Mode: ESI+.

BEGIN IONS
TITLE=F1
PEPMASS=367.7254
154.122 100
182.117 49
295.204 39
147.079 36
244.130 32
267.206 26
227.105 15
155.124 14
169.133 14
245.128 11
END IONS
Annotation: No confident match or formula. RT 3.0 min.

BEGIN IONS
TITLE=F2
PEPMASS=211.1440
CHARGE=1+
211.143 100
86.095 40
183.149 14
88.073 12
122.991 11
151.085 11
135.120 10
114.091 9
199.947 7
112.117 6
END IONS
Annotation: C11H19N2O2+; most likely C11H18N2O2 as [M+H]+. No structure assigned. RT 7.7 min.
Structure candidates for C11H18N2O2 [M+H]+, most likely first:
- Cyclo(proline-leucine), CC(C)CC1NC(=O)C2CCCN2C1=O, p=26%
- CCCCC1NC(=O)C2CCCN2C1=O, p=4%
- other, p=70%

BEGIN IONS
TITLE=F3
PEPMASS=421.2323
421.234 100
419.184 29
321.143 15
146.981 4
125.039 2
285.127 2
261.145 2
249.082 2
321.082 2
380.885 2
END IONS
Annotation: No confident match or formula. RT 4.9 min.

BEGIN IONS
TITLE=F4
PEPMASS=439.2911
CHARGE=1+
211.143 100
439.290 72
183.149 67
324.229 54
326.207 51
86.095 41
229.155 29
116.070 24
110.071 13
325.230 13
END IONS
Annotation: C22H39N4O5+; most likely C22H38N4O5 as [M+H]+. No structure assigned. RT 2.6 min.
Structure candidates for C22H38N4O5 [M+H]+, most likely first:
- CC(C)CC(N)C(=O)N1CCCC1C(=O)NC(CC(C)C)C(=O)N1CCCC1C(=O)O (in silico), p=7%
- CCC(C)C(N)C(=O)N1CCCC1C(=O)NC(CC(C)C)C(=O)N1CCCC1C(=O)O (in silico), p=4%
- CCC(C)C(NC(=O)C1CCCN1C(=O)C(N)CC(C)C)C(=O)N1CCCC1C(=O)O (in silico), p=3%
- other, p=86%

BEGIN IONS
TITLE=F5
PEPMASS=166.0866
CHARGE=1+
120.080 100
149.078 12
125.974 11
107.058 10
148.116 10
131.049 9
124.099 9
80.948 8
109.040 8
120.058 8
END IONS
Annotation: C9H12NO2+; most likely C9H11NO2 as [M+H]+. No structure assigned. RT 6.7 min.
Structure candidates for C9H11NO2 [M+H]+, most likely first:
- Phenylalanine, NC(Cc1ccccc1)C(=O)O, p=44%
- other, p=56%

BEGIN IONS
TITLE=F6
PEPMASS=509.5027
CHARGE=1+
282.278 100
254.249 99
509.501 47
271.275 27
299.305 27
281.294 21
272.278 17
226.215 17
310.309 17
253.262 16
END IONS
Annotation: C32H65N2O2+; most likely C32H64N2O2 as [M+H]+. No structure assigned. RT 9.3 min.
Structure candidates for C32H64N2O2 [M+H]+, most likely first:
- N-[2-(tetradecanoylamino)ethyl]hexadecanamide, CCCCCCCCCCCCCCCC(=O)NCCNC(=O)CCCCCCCCCCCCC, p=50%
- other, p=50%

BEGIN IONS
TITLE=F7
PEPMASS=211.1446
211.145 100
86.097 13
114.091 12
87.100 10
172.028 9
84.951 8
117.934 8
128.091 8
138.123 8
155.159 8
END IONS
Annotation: No annotation. RT 4.8 min.

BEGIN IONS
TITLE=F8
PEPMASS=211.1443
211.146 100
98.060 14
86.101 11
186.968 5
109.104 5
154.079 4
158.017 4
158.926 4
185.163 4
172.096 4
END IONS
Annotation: Unknown. RT 3.7 min.

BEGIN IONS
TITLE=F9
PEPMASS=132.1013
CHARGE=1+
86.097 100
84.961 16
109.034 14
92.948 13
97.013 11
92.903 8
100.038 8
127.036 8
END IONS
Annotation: C6H14NO2+; most likely C6H13NO2 as [M+H]+. No structure assigned. RT 4.2 min.
Structure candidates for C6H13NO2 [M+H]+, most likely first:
- Isoleucine, CCC(C)C(N)C(=O)O, p=15%
- Leucine, CC(C)CC(N)C(=O)O, p=5%
- other, p=80%

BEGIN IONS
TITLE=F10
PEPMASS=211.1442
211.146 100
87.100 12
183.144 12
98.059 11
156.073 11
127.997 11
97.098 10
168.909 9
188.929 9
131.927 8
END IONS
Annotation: No annotation. RT 4.7 min.

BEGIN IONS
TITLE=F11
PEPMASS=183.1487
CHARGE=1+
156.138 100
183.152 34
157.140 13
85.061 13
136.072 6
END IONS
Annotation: C10H19N2O+; most likely C10H18N2O as [M+H]+. No structure assigned. RT 2.8 min.

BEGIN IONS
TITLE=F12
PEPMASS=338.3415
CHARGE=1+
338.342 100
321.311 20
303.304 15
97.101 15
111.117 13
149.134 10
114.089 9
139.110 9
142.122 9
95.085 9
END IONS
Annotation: C22H44NO+; most likely C22H43NO as [M+H]+. No structure assigned. RT 7.8 min.

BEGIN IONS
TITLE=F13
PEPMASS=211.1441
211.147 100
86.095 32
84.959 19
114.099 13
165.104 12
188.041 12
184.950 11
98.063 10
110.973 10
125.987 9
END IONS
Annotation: Unassigned. RT 4.4 min.

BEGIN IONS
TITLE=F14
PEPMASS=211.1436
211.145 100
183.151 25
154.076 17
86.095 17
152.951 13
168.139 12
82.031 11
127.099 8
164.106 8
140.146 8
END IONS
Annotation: Unknown. RT 4.2 min.

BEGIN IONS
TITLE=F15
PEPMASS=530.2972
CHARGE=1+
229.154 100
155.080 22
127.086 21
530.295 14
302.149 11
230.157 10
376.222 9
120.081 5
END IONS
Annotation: Main product ions: 376.222 C20H30N3O4+, 302.149 C16H20N3O3+, 229.154 C11H21N2O3+, 155.080 C7H11N2O2+, 127.086 C6H11N2O+. C27H40N5O6+; most likely C27H39N5O6 as [M+H]+. No structure assigned. RT 2.7 min.
Structure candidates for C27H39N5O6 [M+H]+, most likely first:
- CCC(C)C(NC(=O)C1CCCN1C(=O)C(Cc1ccccc1)NC(=O)C1CCCN1C(=O)CN)C(=O)O, p=49%
- CC(C)CC(NC(=O)C1CCCN1C(=O)C(Cc1ccccc1)NC(=O)C1CCCN1C(=O)CN)C(=O)O, p=21%
- other, p=30%

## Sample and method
Study organism: Homo sapiens
Mass spectrometer: maXis
This injection: method: C18 reverse phase, positive ESI, maXis Impact HD; material: culture supernatant; setting: aerobic; medium: reinforced clostridial medium; extract: SPE, 100% methanol elution
Title: HMP cultures full set
